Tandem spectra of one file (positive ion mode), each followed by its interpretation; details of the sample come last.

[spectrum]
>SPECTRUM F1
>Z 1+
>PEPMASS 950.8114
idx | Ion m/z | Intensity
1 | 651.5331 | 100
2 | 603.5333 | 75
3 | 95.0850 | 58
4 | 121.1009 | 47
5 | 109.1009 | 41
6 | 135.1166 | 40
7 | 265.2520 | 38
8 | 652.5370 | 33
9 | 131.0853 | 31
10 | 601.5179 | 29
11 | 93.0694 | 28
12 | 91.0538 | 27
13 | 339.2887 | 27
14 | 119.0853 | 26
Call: Lipid: TG 58:7 (C61H104O6, [M+NH4]+). Observed at 4276 s.
Peak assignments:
91.0538: C7H7+
93.0694: C7H9+
95.0850: C7H11+
109.1009: C8H13+
119.0853: C9H11+
121.1009: C9H13+
131.0853: C10H11+
135.1166: C10H15+
265.2520: C18H33O+
339.2887: C21H39O3+
601.5179: C39H69O4+
603.5333: C39H71O4+
651.5331: C43H71O4+

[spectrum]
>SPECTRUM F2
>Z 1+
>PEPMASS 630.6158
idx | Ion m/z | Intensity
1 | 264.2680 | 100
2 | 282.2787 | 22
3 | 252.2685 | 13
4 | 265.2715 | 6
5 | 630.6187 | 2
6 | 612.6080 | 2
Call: Head-group and chain ions give ceramide: Cer 18:1;O2/24:1, C42H81NO3, [M+H-H2O]+. Observed at 3876 s.
Peak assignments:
252.2685: C17H34N+
264.2680: C18H34N+
282.2787: C18H36NO+
630.6187: precursor

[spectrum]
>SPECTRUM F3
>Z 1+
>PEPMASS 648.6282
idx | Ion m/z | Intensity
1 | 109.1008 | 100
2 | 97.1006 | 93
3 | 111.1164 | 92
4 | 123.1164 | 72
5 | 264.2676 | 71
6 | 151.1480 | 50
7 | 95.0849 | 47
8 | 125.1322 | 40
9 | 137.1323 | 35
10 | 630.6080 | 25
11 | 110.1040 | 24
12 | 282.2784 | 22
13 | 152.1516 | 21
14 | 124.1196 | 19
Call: Level 3: Cer 18:1;O2/24:1 | C42H81NO3 | [M+H]+. Observed at 3876 s.
Peak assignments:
95.0849: C7H11+
97.1006: C7H13+
109.1008: C8H13+
111.1164: C8H15+
123.1164: C9H15+
125.1322: C9H17+
137.1323: C10H17+
151.1480: C11H19+
264.2676: C18H34N+
282.2784: C18H36NO+

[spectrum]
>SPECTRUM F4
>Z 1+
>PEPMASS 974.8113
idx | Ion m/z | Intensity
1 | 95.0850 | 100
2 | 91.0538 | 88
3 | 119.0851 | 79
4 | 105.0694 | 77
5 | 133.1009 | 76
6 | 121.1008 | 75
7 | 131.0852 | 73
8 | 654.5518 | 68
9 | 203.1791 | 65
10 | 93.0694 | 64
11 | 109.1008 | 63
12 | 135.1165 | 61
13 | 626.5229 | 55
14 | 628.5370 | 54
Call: [M+NH4]+ of TG 60:9, C63H104O6; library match, given at the level the spectrum supports. Observed at 4263 s.
Peak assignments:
91.0538: C7H7+
93.0694: C7H9+
95.0850: C7H11+
105.0694: C8H9+
109.1008: C8H13+
119.0851: C9H11+
121.1008: C9H13+
131.0852: C10H11+
133.1009: C10H13+
135.1165: C10H15+
203.1791: C15H23+

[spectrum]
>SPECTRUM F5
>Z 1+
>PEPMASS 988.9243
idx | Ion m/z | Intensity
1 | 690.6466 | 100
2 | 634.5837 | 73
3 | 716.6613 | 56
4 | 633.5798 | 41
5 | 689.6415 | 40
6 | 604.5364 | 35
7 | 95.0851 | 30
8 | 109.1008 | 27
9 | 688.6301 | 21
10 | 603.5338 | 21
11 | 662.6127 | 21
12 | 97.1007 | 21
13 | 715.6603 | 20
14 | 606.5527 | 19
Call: Lipid: TG 60:2 (C63H118O6, [M+NH4]+). Sum composition; the individual chains are not resolved. Observed at 4468 s.
Peak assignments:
95.0851: C7H11+
97.1007: C7H13+
109.1008: C8H13+
603.5338: C39H71O4+
633.5798: C41H77O4+
689.6415: C45H85O4+
715.6603: C47H87O4+

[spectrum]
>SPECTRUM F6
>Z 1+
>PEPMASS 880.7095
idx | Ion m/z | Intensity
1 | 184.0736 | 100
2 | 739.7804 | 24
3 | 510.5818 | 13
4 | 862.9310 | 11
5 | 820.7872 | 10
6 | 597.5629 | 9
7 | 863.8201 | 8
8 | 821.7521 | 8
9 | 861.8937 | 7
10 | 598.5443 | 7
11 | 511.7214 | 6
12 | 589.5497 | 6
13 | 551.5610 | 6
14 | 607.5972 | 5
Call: ether phosphatidylcholine; PC O-44:4; C52H98NO7P; [M+H]+. Observed at 3992 s.
Peak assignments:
184.0736: C5H15NO4P+
607.5972: C40H79O3+

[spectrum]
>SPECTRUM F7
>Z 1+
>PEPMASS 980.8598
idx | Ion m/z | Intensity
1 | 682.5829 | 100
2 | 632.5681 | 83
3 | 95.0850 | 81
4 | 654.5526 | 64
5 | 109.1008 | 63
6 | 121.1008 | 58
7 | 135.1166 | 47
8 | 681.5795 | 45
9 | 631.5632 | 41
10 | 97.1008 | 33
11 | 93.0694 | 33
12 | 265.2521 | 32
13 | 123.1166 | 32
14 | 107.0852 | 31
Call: [M+NH4]+ of TG 60:6, C63H110O6 (rule-based lipid annotation). Observed at 4352 s.
Peak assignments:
93.0694: C7H9+
95.0850: C7H11+
97.1008: C7H13+
107.0852: C8H11+
109.1008: C8H13+
121.1008: C9H13+
123.1166: C9H15+
135.1166: C10H15+
265.2521: C18H33O+
631.5632: C41H75O4+
654.5526: C43H74O4+•
681.5795: C45H77O4+

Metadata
Organism: Homo sapiens
MS platform: LTQ Orbitrap Velos
Run details: time: 24 h; method: lipidomics, positive mode, HSS T3 column, LTQ Orbitrap Velos; extract: MPLEx chloroform phase (lipids); material: primary human microvascular endothelial cells; treatment: mock infection
Title: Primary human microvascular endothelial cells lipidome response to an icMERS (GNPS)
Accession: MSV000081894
